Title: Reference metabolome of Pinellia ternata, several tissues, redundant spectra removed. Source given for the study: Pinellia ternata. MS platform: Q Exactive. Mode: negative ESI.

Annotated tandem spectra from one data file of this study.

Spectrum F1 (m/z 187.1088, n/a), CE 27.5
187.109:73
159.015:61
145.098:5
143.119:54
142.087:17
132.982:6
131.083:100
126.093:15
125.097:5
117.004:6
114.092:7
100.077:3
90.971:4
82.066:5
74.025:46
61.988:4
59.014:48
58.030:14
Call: Ion C8H15N2O3-, likely [M-H]- of C8H16N2O3; structure open.
Candidates for C8H16N2O3 [M-H]-, with the chance of each: 5-amino-2-(propanoylamino)pentanoic acid, CCC(=O)NC(CCCN)C(=O)O (in silico) (0.11); N-alpha-acetyllysine, CC(=O)NC(CCCCN)C(=O)O (0.04); something else (0.85)
Assigned peaks: m/z 58.030 C2H4NO- loss of C6H11NO2; m/z 59.014 C2H3O2- loss of C6H12N2O; m/z 74.025 C2H4NO2- loss of C6H11NO; m/z 82.066 C5H8N- loss of C3H7NO3; m/z 114.092 C6H12NO- loss of C2H3NO2; m/z 126.093 C7H12NO- loss of CH3NO2; m/z 131.083 C5H11N2O2- loss of C3H4O; m/z 142.087 C7H12NO2- loss of CH3NO; m/z 143.119 C7H15N2O- loss of CO2; m/z 145.098 C6H13N2O2- loss of C2H2O; m/z 187.109 C8H15N2O3- (precursor)

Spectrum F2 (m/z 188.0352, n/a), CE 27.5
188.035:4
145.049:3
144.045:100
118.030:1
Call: Ion C10H6NO3-, likely [M-H]- of C10H7NO3; structure open.
Candidates for C10H7NO3 [M-H]-, with the chance of each: Kynurenic acid, O=C(O)c1cc(=O)c2ccccc2[nH]1 (0.36); 4-oxo-1H-quinoline-3-carboxylic acid, O=C(O)c1cnc2ccccc2c1O (0.04); something else (0.60)
Assigned peaks: m/z 144.045 C9H6NO- loss of CO2; m/z 188.035 C10H6NO3- (precursor)

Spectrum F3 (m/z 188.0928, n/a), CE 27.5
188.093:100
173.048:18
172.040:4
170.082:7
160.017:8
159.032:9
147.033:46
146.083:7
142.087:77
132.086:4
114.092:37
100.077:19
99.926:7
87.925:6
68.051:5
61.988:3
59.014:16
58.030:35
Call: Composition C8H14NO4-; not identified further.
Assigned peaks: m/z 58.030 C2H4NO- loss of C6H10O3; m/z 59.014 C2H3O2- loss of C6H11NO2; m/z 68.051 C4H6N- loss of C4H8O4; m/z 100.077 C5H10NO- loss of C3H4O3; m/z 114.092 C6H12NO- loss of C2H2O3; m/z 142.087 C7H12NO2- loss of CH2O2; m/z 146.083 C6H12NO3- loss of C2H2O; m/z 170.082 C8H12NO3- loss of H2O; m/z 188.093 C8H14NO4- (precursor)

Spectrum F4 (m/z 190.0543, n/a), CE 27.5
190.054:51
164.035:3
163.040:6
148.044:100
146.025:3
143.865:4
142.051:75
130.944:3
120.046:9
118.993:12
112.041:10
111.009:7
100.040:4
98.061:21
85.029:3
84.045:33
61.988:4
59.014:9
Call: N-acetyl-dl-methionine, C7H13NO3S, [M-H]-, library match (level 2). SMILES CSCCC(NC(C)=O)C(=O)O.
Assigned peaks: m/z 84.045 C4H6NO- loss of C3H6O2S; m/z 98.061 C5H8NO- loss of C2H4O2S; m/z 100.040 C4H6NO2- loss of C3H6OS; m/z 112.041 C5H6NO2- loss of C2H6OS; m/z 142.051 C6H8NO3- loss of CH4S; m/z 148.044 C5H10NO2S- loss of C2H2O; m/z 190.054 C7H12NO3S- (precursor)

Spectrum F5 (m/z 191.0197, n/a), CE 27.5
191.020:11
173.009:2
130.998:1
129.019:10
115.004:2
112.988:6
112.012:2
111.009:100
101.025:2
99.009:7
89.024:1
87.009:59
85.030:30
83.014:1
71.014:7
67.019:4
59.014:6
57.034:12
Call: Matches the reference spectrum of Citric acid. Formula C6H8O7, ion [M-H]-, structure C(=O)(O)C(O)(CC(=O)O)CC(=O)O.
Assigned peaks: m/z 57.034 C3H5O- loss of C3H2O6; m/z 59.014 C2H3O2- acetate or sugar cross-ring ion; m/z 67.019 C4H3O- loss of C2H4O6; m/z 85.030 C4H5O2- loss of C2H2O5; m/z 87.009 C3H3O3- loss of C3H4O4; m/z 111.009 C5H3O3- loss of CH4O4; m/z 129.019 C5H5O4- loss of CH2O3; m/z 191.020 C6H7O7- (precursor)

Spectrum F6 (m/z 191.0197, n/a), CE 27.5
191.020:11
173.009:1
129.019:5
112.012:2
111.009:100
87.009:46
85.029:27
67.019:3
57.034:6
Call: Citric acid, C6H8O7, [M-H]-, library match (level 2). SMILES O=C(O)CC(O)(CC(=O)O)C(=O)O A positional isomer or stereoisomer could give the same spectrum.
Assigned peaks: m/z 57.034 C3H5O- loss of C3H2O6; m/z 85.029 C4H5O2- loss of C2H2O5; m/z 87.009 C3H3O3- loss of C3H4O4; m/z 111.009 C5H3O3- loss of CH4O4; m/z 129.019 C5H5O4- loss of CH2O3; m/z 173.009 C6H5O6- loss of H2O; m/z 191.020 C6H7O7- (precursor)

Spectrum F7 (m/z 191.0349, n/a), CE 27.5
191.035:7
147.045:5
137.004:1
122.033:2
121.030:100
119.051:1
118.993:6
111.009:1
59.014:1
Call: Ion C10H7O4-, likely [M-H]- of C10H8O4; structure open.
Assigned peaks: m/z 121.030 C7H5O2- loss of C3H2O2; m/z 147.045 C9H7O2- loss of CO2; m/z 191.035 C10H7O4- (precursor)

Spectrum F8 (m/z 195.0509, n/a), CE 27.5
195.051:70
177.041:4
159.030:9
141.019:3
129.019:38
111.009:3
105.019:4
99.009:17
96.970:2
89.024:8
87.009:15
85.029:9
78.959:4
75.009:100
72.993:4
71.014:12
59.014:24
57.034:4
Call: C6H12O7, [M-H]-: Gluconic acid or an isomer (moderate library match). O=C(O)C(O)C(O)C(O)C(O)CO.
Assigned peaks: m/z 57.034 C3H5O- loss of C3H6O6; m/z 59.014 C2H3O2- loss of C4H8O5; m/z 71.014 C3H3O2- loss of C3H8O5; m/z 72.993 C2HO3- loss of C4H10O4; m/z 75.009 C2H3O3- loss of C4H8O4; m/z 85.029 C4H5O2- loss of C2H6O5; m/z 87.009 C3H3O3- loss of C3H8O4; m/z 89.024 C3H5O3- loss of C3H6O4; m/z 99.009 C4H3O3- loss of C2H8O4; m/z 129.019 C5H5O4- loss of CH6O3; m/z 159.030 C6H7O5- loss of 2 H2O; m/z 177.041 C6H9O6- loss of H2O; m/z 195.051 C6H11O7- (precursor)

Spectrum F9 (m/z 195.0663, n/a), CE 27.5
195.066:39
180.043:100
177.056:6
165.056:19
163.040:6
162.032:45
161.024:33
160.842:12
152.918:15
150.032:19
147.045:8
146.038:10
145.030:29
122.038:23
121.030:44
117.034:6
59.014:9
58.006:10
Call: Composition C10H11O4-; not identified further.
Assigned peaks: m/z 59.014 C2H3O2- loss of C8H8O2; m/z 117.034 C8H5O- loss of C2H6O3; m/z 121.030 C7H5O2- loss of C3H6O2; m/z 122.038 C7H6O2-•; m/z 145.030 C9H5O2- loss of CH6O2; m/z 146.038 C9H6O2-•; m/z 147.045 C9H7O2- loss of CH4O2; m/z 150.032 C8H6O3-•; m/z 161.024 C9H5O3- loss of CH6O; m/z 162.032 C9H6O3-•; m/z 163.040 C9H7O3- loss of CH4O; m/z 165.056 C9H9O3- loss of CH2O; m/z 177.056 C10H9O3- loss of H2O; m/z 180.043 C9H8O4-•; m/z 195.066 C10H11O4- (precursor)

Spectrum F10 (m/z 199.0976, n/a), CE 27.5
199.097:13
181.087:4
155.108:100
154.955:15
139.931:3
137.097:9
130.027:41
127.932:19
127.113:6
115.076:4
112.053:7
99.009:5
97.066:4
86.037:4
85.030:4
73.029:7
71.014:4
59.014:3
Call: Ion C10H15O4-, likely [M-H]- of C10H16O4; structure open.
Assigned peaks: m/z 71.014 C3H3O2- loss of C7H12O2; m/z 73.029 C3H5O2- loss of C7H10O2; m/z 99.009 C4H3O3- loss of C6H12O; m/z 127.113 C8H15O- loss of C2O3; m/z 137.097 C9H13O- loss of CH2O3; m/z 155.108 C9H15O2- loss of CO2; m/z 181.087 C10H13O3- loss of H2O; m/z 199.097 C10H15O4- (precursor)

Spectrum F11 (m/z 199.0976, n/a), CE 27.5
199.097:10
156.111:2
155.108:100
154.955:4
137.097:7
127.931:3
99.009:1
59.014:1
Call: Ion C10H15O4-, likely [M-H]- of C10H16O4; structure open.
Candidates for C10H16O4 [M-H]-, with the chance of each: 2,7-dimethyloct-4-enedioic acid, CC(CC=CCC(C)C(=O)O)C(=O)O (0.11); 2,6R-Dimethyl-2E-octen-1,8-dioic acid, CC(=CCCC(C)CC(=O)O)C(=O)O (0.07); something else (0.82)
Assigned peaks: m/z 137.097 C9H13O- loss of CH2O3; m/z 155.108 C9H15O2- loss of CO2; m/z 199.097 C10H15O4- (precursor)

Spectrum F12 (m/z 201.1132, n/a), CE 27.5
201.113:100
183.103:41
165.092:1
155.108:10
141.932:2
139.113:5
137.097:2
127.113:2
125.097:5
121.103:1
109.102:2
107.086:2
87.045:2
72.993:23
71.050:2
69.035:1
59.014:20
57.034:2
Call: Composition C10H17O4-; not identified further.
Assigned peaks: m/z 57.034 C3H5O- loss of C7H12O3; m/z 59.014 C2H3O2- loss of C8H14O2; m/z 71.050 C4H7O- loss of C6H10O3; m/z 72.993 C2HO3- loss of C8H16O; m/z 107.086 C8H11- loss of C2H6O4; m/z 109.102 C8H13- loss of C2H4O4; m/z 125.097 C8H13O- loss of C2H4O3; m/z 127.113 C8H15O- loss of C2H2O3; m/z 137.097 C9H13O- loss of CH2O2 + H2O; m/z 139.113 C9H15O- loss of CH2O3; m/z 155.108 C9H15O2- loss of CH2O2; m/z 183.103 C10H15O3- loss of H2O; m/z 201.113 C10H17O4- (precursor)

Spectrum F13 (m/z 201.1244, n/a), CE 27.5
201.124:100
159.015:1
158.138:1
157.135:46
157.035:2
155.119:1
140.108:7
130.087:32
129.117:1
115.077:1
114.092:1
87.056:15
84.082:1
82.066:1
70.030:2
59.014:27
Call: [M-H]-, C9H18N2O3, OC(=O)C(CC(C)C)NC(=O)C(C)N, Ala-Leu [level 2] Alternative with the same formula: Ala-Ile (CCC(C)C(NC(=O)C(C)N)C(=O)O).
Assigned peaks: m/z 70.030 C3H4NO- loss of C6H13NO2; m/z 87.056 C3H7N2O- loss of C6H10O2; m/z 130.087 C6H12NO2- loss of C3H5NO; m/z 140.108 C8H14NO- loss of CH3NO2; m/z 157.135 C8H17N2O- loss of CO2; m/z 201.124 C9H17N2O3- (precursor)

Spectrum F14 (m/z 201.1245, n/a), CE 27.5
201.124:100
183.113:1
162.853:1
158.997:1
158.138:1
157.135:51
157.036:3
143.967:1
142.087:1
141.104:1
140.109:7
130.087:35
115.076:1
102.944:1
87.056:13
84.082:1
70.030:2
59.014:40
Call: C9H18N2O3, [M-H]-: Ala-Leu or an isomer (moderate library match). CC(C)CC(NC(=O)C(C)N)C(=O)O The isomer Ala-Ile (CCC(C)C(NC(=O)C(C)N)C(=O)O) fits about as well.
Assigned peaks: m/z 70.030 C3H4NO- loss of C6H13NO2; m/z 87.056 C3H7N2O- loss of C6H10O2; m/z 130.087 C6H12NO2- loss of C3H5NO; m/z 140.109 C8H14NO- loss of CH3NO2; m/z 157.135 C8H17N2O- loss of CO2; m/z 201.124 C9H17N2O3- (precursor)

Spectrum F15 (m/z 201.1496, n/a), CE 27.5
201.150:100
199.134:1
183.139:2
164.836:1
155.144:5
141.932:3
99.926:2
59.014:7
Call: Composition C11H21O3-; not identified further.
Assigned peaks: m/z 59.014 C2H3O2- loss of C9H18O; m/z 155.144 C10H19O- loss of CH2O2; m/z 183.139 C11H19O2- loss of H2O; m/z 201.150 C11H21O3- (precursor)

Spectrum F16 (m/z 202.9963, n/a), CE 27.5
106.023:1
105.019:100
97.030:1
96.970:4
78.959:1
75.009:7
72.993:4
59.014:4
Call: Ion C3H8O8P-, likely [M-H]- of C3H9O8P; structure open. Likely class: Organic phosphoric acids and derivatives.
Assigned peaks: m/z 72.993 C2HO3- loss of CH7O5P; m/z 75.009 C2H3O3- loss of CH5O5P; m/z 105.019 C3H5O4- loss of H3PO4

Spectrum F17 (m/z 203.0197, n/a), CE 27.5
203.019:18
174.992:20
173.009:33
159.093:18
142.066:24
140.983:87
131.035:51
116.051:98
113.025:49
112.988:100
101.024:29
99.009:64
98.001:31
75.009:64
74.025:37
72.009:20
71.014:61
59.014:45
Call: Ion C7H7O7-, likely [M-H]- of C7H8O7; structure open.
Assigned peaks: m/z 59.014 C2H3O2- loss of C5H4O5; m/z 71.014 C3H3O2- loss of C4H4O5; m/z 75.009 C2H3O3- loss of C5H4O4; m/z 98.001 C4H2O3-•; m/z 99.009 C4H3O3- loss of C3H4O4; m/z 101.024 C4H5O3- loss of C3H2O4; m/z 112.988 C4HO4- loss of C3H6O3; m/z 113.025 C5H5O3- loss of C2H2O4; m/z 131.035 C5H7O4- loss of C2O3; m/z 173.009 C6H5O6- loss of CH2O; m/z 203.019 C7H7O7- (precursor)

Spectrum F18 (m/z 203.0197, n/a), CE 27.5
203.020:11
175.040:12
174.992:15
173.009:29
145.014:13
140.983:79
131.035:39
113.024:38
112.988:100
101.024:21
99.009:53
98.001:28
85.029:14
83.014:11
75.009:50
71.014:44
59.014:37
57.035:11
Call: Ion C7H7O7-, likely [M-H]- of C7H8O7; structure open.
Assigned peaks: m/z 57.035 C3H5O- loss of C4H2O6; m/z 59.014 C2H3O2- loss of C5H4O5; m/z 71.014 C3H3O2- loss of C4H4O5; m/z 75.009 C2H3O3- loss of C5H4O4; m/z 83.014 C4H3O2- loss of C3H4O5; m/z 85.029 C4H5O2- loss of C3H2O5; m/z 98.001 C4H2O3-•; m/z 99.009 C4H3O3- loss of C3H4O4; m/z 101.024 C4H5O3- loss of C3H2O4; m/z 112.988 C4HO4- loss of C3H6O3; m/z 113.024 C5H5O3- loss of C2H2O4; m/z 131.035 C5H7O4- loss of C2O3; m/z 145.014 C5H5O5- loss of C2H2O2; m/z 173.009 C6H5O6- loss of CH2O; m/z 203.020 C7H7O7- (precursor)

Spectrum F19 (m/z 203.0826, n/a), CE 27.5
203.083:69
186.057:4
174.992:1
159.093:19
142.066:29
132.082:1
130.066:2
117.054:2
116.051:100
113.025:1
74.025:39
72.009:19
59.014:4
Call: [M-H]-, C11H12N2O2, NC(Cc1c[nH]c2ccccc12)C(=O)O, Tryptophan [level 2].
Assigned peaks: m/z 72.009 C2H2NO2- loss of C9H9N; m/z 74.025 C2H4NO2- glycinate; m/z 116.051 C8H6N- (piece *c1c[nH]c2ccccc12); m/z 130.066 C9H8N- (piece *Cc1c[nH]c2ccccc12); m/z 132.082 C9H10N- loss of C2HNO2; m/z 142.066 C10H8N- loss of CH3NO2; m/z 159.093 C10H11N2- loss of CO2; m/z 186.057 C11H8NO2- loss of NH3; m/z 203.083 C11H11N2O2- (precursor)

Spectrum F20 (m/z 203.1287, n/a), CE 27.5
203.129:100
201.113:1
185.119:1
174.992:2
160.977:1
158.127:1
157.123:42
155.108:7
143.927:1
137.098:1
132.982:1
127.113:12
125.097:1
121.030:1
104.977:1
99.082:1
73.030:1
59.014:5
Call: Composition C10H19O4-; not identified further.
Assigned peaks: m/z 59.014 C2H3O2- loss of C8H16O2; m/z 127.113 C8H15O- loss of C2H4O3; m/z 155.108 C9H15O2- loss of CH4O2; m/z 157.123 C9H17O2- loss of CH2O2; m/z 203.129 C10H19O4- (precursor)

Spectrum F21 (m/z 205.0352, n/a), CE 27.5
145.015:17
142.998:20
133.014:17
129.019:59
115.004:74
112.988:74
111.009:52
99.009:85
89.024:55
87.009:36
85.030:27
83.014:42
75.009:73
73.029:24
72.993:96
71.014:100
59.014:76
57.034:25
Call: Composition C7H9O7-; not identified further.
Assigned peaks: m/z 57.034 C3H5O- loss of C4H4O6; m/z 59.014 C2H3O2- loss of C5H6O5; m/z 71.014 C3H3O2- loss of C4H6O5; m/z 72.993 C2HO3- loss of C5H8O4; m/z 73.029 C3H5O2- loss of C4H4O5; m/z 75.009 C2H3O3- loss of C5H6O4; m/z 83.014 C4H3O2- loss of C3H6O5; m/z 85.030 C4H5O2- loss of C3H4O5; m/z 87.009 C3H3O3- loss of C4H6O4; m/z 89.024 C3H5O3- loss of C4H4O4; m/z 99.009 C4H3O3- loss of C3H6O4; m/z 111.009 C5H3O3- loss of C2H6O4; m/z 112.988 C4HO4- loss of C3H8O3; m/z 115.004 C4H3O4- loss of C3H6O3; m/z 129.019 C5H5O4- loss of C2H4O3; m/z 133.014 C4H5O5- loss of C3H4O2; m/z 142.998 C5H3O5- loss of C2H6O2; m/z 145.015 C5H5O5- loss of C2H4O2

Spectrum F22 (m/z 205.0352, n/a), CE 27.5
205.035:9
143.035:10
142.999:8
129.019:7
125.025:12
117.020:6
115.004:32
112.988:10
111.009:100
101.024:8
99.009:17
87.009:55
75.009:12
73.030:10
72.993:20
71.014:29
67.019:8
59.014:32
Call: Ion C7H9O7-, likely [M-H]- of C7H10O7; structure open.
Assigned peaks: m/z 59.014 C2H3O2- loss of C5H6O5; m/z 67.019 C4H3O- loss of C3H6O6; m/z 71.014 C3H3O2- loss of C4H6O5; m/z 72.993 C2HO3- loss of C5H8O4; m/z 73.030 C3H5O2- loss of C4H4O5; m/z 75.009 C2H3O3- loss of C5H6O4; m/z 87.009 C3H3O3- loss of C4H6O4; m/z 99.009 C4H3O3- loss of C3H6O4; m/z 101.024 C4H5O3- loss of C3H4O4; m/z 111.009 C5H3O3- loss of C2H6O4; m/z 112.988 C4HO4- loss of C3H8O3; m/z 115.004 C4H3O4- loss of C3H6O3; m/z 117.020 C4H5O4- loss of C3H4O3; m/z 125.025 C6H5O3- loss of CH4O4; m/z 129.019 C5H5O4- loss of C2H4O3; m/z 142.999 C5H3O5- loss of C2H6O2; m/z 143.035 C6H7O4- loss of CH2O3; m/z 205.035 C7H9O7- (precursor)

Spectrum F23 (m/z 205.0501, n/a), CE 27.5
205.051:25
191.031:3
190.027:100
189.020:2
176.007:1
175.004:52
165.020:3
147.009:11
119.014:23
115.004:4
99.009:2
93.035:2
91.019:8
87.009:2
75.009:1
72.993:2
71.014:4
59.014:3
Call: Ion C11H9O4-, likely [M-H]- of C11H10O4; structure open.
Assigned peaks: m/z 71.014 C3H3O2- loss of C8H6O2; m/z 115.004 C4H3O4- loss of C7H6; m/z 190.027 C10H6O4-•; m/z 205.051 C11H9O4- (precursor)

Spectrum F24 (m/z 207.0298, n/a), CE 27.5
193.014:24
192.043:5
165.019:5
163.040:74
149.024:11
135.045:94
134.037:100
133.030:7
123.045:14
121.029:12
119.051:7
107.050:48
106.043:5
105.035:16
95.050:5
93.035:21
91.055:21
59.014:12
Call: Ion C10H7O5-, likely [M-H]- of C10H8O5; structure open.
Assigned peaks: m/z 59.014 C2H3O2- loss of C8H4O3; m/z 91.055 C7H7- loss of C3O5; m/z 93.035 C6H5O- loss of C4H2O4; m/z 105.035 C7H5O- loss of C3H2O4; m/z 107.050 C7H7O- loss of C3O4; m/z 119.051 C8H7O- loss of C2O4; m/z 121.029 C7H5O2- loss of C3H2O3; m/z 123.045 C7H7O2- loss of C3O3; m/z 133.030 C8H5O2- loss of C2H2O3; m/z 134.037 C8H6O2-•; m/z 135.045 C8H7O2- loss of C2O3; m/z 149.024 C8H5O3- loss of C2H2O2; m/z 163.040 C9H7O3- loss of CO2; m/z 165.019 C8H5O4- loss of C2H2O; m/z 193.014 C9H5O5- loss of CH2

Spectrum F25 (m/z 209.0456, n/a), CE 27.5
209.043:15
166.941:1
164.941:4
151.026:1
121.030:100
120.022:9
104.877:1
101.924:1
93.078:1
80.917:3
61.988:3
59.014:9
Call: Ion C10H9O5-, likely [M-H]- of C10H10O5; structure open.
Candidates for C10H10O5 [M-H]-, with the chance of each: 4-[(2-hydroxyethoxy)carbonyl]benzoic acid, O=C(O)c1ccc(C(=O)OCCO)cc1 (0.51); something else (0.49)
Assigned peaks: m/z 59.014 C2H3O2- loss of C8H6O3; m/z 121.030 C7H5O2- loss of C3H4O3; m/z 209.043 C10H9O5- (precursor)

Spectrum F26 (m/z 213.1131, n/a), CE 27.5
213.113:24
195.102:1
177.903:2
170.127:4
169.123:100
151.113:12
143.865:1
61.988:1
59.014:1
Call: Ion C11H17O4-, likely [M-H]- of C11H18O4; structure open.
Assigned peaks: m/z 151.113 C10H15O- loss of CH2O3; m/z 169.123 C10H17O2- loss of CO2; m/z 213.113 C11H17O4- (precursor)

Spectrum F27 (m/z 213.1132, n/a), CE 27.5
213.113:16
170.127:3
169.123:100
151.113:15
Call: Ion C11H17O4-, likely [M-H]- of C11H18O4; structure open.
Assigned peaks: m/z 151.113 C10H15O- loss of CH2O3; m/z 169.123 C10H17O2- loss of CO2; m/z 213.113 C11H17O4- (precursor)

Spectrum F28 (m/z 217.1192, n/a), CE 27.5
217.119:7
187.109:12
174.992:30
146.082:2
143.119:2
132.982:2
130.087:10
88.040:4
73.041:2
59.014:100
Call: Composition C9H17N2O4-; not identified further.
Assigned peaks: m/z 59.014 C2H3O2- loss of C7H14N2O2; m/z 88.040 C3H6NO2- loss of C6H11NO2; m/z 130.087 C6H12NO2- loss of C3H5NO2; m/z 187.109 C8H15N2O3- loss of CH2O; m/z 217.119 C9H17N2O4- (precursor)

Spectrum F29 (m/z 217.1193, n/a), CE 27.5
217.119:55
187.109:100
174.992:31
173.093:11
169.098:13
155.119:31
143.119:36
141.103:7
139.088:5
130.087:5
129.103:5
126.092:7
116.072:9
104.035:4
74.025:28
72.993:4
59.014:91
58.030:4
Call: Formula only (level 4): C9H18N2O4, [M-H]-.
Assigned peaks: m/z 58.030 C2H4NO- loss of C7H13NO3; m/z 59.014 C2H3O2- loss of C7H14N2O2; m/z 74.025 C2H4NO2- loss of C7H13NO2; m/z 116.072 C5H10NO2- loss of C4H7NO2; m/z 126.092 C7H12NO- loss of C2H5NO3; m/z 129.103 C6H13N2O- loss of C3H4O3; m/z 130.087 C6H12NO2- loss of C3H5NO2; m/z 139.088 C7H11N2O- loss of C2H6O3; m/z 141.103 C7H13N2O- loss of C2H4O3; m/z 143.119 C7H15N2O- loss of C2H2O3; m/z 155.119 C8H15N2O- loss of CH2O3; m/z 169.098 C8H13N2O2- loss of CH4O2; m/z 173.093 C7H13N2O3- loss of C2H4O; m/z 187.109 C8H15N2O3- loss of CH2O; m/z 217.119 C9H17N2O4- (precursor)
